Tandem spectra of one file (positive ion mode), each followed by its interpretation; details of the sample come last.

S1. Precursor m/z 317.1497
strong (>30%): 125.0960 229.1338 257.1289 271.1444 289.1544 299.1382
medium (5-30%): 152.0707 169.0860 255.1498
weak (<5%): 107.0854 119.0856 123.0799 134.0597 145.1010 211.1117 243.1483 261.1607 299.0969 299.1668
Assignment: The ion is C17H21N2O4+. Retention 373 s.

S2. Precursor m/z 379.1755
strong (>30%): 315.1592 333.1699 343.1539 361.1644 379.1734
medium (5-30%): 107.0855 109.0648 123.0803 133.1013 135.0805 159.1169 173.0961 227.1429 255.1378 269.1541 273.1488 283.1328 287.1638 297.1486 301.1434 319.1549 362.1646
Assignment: The ion is C20H27O7+. Retention 373 s.

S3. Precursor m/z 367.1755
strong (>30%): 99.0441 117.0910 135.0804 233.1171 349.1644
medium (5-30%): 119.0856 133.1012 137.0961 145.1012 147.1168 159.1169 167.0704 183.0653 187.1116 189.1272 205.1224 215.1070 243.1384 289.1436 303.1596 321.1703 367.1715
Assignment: The ion is C19H27O7+. Retention 374 s.

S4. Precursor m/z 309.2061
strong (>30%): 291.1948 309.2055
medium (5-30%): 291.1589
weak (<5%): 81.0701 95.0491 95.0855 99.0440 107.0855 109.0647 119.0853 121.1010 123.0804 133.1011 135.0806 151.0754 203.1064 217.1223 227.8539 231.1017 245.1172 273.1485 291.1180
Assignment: The ion is C18H29O4+. Retention 375 s.

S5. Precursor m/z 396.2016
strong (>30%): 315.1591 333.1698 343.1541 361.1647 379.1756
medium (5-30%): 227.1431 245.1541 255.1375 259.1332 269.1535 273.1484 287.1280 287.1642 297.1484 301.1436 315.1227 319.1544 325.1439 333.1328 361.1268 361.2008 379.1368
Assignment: Ion C20H30NO7+, likely [M+NH4]+ of C20H26O7; structure open. Retention 379 s.

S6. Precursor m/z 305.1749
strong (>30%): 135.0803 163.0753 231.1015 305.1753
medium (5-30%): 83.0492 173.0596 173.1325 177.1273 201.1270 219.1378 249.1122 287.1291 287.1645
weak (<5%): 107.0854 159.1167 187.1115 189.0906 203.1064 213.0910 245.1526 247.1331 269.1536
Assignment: The ion is C18H25O4+. Retention 379 s.

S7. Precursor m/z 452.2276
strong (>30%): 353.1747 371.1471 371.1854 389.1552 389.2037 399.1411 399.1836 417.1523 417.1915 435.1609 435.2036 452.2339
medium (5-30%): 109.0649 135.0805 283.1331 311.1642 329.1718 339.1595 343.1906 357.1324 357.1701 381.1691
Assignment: The ion is C23H34NO8+. Retention 380 s.

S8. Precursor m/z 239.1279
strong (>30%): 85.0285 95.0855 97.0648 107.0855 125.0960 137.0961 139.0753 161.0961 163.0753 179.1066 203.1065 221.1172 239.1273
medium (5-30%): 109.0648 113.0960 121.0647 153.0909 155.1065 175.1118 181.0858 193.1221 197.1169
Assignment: Ion C13H19O4+, likely [M+H]+ of C13H18O4; structure open. Retention 381 s.

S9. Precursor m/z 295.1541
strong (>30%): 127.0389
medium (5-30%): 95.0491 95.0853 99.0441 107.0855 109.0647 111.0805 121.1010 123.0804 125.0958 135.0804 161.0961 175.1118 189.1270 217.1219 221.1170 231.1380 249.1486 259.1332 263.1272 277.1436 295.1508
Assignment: Ion C16H23O5+, likely [M+H]+ of C16H22O5; structure open. Retention 381 s.

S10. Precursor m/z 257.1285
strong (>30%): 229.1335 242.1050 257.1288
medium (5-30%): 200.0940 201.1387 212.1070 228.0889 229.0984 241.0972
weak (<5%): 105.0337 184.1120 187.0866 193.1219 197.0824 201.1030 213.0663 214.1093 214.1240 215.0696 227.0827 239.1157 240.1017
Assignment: The ion is C15H17N2O2+. Retention 383 s.

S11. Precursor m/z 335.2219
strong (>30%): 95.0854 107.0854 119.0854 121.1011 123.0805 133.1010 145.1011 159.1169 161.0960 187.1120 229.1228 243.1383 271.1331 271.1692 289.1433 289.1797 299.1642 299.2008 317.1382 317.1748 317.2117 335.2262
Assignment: The ion is C20H31O4+. Retention 385 s.

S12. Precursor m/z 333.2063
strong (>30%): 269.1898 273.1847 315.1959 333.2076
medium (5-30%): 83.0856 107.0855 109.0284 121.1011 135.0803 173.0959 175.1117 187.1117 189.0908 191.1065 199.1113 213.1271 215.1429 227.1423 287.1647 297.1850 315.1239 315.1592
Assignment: The ion is C20H29O4+. Retention 387 s.

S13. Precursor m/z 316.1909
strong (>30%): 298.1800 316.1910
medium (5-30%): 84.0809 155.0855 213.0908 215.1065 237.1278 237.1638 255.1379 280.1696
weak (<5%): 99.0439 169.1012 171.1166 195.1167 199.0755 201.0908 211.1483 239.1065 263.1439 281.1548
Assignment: Ion C19H26NO3+, likely [M+H]+ of C19H25NO3; structure open. Retention 392 s.

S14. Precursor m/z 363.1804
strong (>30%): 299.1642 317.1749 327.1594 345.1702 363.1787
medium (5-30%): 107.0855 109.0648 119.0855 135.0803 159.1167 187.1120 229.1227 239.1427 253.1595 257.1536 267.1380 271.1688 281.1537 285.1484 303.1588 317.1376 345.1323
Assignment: The ion is C20H27O6+. Retention 392 s.

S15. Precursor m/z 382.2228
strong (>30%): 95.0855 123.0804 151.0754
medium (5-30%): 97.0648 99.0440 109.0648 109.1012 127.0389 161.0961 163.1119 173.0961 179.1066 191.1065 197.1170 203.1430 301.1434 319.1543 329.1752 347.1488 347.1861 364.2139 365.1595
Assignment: The ion is C20H32NO6+. Retention 393 s.

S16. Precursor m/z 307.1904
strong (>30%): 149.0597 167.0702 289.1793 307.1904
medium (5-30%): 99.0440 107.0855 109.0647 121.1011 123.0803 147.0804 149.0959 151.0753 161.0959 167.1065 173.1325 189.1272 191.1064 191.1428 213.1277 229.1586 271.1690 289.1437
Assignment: The ion is C18H27O4+. Retention 394 s.

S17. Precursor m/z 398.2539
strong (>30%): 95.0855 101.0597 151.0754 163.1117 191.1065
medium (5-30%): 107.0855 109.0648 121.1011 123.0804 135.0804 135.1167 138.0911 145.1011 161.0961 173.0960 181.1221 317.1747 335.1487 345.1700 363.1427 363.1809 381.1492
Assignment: Ion C21H36NO6+, likely [M+NH4]+ of C21H32O6; structure open. Retention 395 s.

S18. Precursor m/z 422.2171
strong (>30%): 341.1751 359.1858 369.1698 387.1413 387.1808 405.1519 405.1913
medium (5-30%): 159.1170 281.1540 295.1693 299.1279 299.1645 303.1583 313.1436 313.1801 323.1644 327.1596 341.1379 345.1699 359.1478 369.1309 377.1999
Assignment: Ion C22H32NO7+, likely [M+NH4]+ of C22H28O7; structure open. Retention 396 s.

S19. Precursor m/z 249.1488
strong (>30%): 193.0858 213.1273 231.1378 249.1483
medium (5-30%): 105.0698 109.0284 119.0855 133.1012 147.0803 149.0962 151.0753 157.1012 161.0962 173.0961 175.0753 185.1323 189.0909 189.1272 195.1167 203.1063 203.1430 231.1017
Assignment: Ion C15H21O3+, likely [M+H]+ of C15H20O3; structure open. Retention 396 s.

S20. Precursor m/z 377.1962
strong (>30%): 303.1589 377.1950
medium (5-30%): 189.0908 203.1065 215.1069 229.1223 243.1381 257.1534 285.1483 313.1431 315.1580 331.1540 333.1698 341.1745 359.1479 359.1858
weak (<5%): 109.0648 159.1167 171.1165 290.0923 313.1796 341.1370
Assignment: The ion is C21H29O6+. Retention 397 s.

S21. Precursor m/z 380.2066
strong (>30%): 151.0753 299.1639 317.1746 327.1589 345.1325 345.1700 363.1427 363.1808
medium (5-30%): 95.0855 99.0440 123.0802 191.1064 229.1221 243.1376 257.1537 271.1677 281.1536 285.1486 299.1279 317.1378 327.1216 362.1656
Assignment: Ion C20H30NO6+, likely [M+NH4]+ of C20H26O6; structure open. Retention 397 s.

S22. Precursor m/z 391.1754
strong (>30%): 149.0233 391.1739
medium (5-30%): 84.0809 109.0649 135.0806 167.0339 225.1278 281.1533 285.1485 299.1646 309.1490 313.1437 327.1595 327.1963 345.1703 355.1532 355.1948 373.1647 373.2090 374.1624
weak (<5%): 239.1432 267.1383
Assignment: The ion is C21H27O7+. Retention 398 s.

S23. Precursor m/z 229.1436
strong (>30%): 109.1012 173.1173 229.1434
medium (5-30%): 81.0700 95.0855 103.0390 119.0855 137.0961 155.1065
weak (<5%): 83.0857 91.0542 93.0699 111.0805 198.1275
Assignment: Ion C12H21O4+, likely [M+H]+ of C12H20O4; structure open. Retention 399 s.

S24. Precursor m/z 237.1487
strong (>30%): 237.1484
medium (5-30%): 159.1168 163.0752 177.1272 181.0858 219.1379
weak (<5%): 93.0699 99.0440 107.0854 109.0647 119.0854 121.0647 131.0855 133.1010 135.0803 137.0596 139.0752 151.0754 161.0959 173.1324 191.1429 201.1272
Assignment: Ion C14H21O3+, likely [M+H]+ of C14H20O3; structure open. Retention 400 s.

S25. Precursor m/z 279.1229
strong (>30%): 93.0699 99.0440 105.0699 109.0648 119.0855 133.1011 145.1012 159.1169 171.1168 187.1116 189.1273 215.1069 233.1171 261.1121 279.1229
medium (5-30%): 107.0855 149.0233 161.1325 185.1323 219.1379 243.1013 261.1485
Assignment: Ion C15H19O5+, likely [M+H]+ of C15H18O5; structure open. Retention 400 s.

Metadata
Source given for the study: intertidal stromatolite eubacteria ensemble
Instrument: Q Exactive
This injection: setting: stromatolite barrage pool; site: S4; method: C18 reverse phase, positive ESI, Q Exactive; material: pool water (dissolved organic matter)
Data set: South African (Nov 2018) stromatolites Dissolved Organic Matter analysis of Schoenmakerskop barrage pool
